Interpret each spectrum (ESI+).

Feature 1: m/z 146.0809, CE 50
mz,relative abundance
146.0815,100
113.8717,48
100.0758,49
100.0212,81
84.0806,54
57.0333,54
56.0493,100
Ion formula C6H12NO3+; adduct and structure open. Observed at 19.8 min.
Fragment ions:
- 56.0493 C3H6N+ loss of C3H6O3
- 57.0333 C3H5O+ loss of C3H7NO2
- 84.0806 C5H10N+ loss of CH2O3
- 100.0758 C5H10NO+ loss of CH2O2
- 146.0815 precursor

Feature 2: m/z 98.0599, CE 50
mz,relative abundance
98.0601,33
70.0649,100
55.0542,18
Ion formula C5H8NO+; adduct and structure open. Observed at 19.9 min.
Ranked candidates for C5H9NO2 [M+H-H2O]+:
- Proline, O=C(O)C1CCCN1: 0.18
- other: 0.82
Fragment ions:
- 55.0542 C4H7+ loss of HNCO
- 70.0649 C4H8N+ loss of CO
- 98.0601 precursor

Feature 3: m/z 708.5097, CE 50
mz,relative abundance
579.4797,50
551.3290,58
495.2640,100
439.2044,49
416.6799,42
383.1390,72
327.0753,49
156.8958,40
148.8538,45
No annotation. Observed at 20.0 min.

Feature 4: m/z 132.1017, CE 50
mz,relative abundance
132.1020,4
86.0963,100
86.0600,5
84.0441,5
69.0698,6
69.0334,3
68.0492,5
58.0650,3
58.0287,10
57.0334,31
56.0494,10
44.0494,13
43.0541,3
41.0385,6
Ion formula C6H14NO2+; adduct and structure open. Class: Carboxylic acids and derivatives. Observed at 20.0 min.
Fragment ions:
- 41.0385 C3H5+ loss of C3H9NO2
- 44.0494 C2H6N+ loss of C4H8O2
- 56.0494 C3H6N+ loss of C3H8O2
- 57.0334 C3H5O+ loss of C3H9NO
- 58.0287 C2H4NO+ loss of C4H10O
- 68.0492 C4H6N+ loss of C2H8O2
- 69.0698 C5H9+ loss of CH5NO2
- 84.0441 C4H6NO+ loss of C2H8O
- 86.0600 C4H8NO+ loss of C2H6O
- 86.0963 C5H12N+ loss of CH2O2
- 132.1020 precursor

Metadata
Source: Escherichia coli
MS platform: Thermo Orbitrap Exploris 240
Run details: time: 0 h; treatment: untreated growth control; material: culture supernatant; strain: clinical isolate
Dataset: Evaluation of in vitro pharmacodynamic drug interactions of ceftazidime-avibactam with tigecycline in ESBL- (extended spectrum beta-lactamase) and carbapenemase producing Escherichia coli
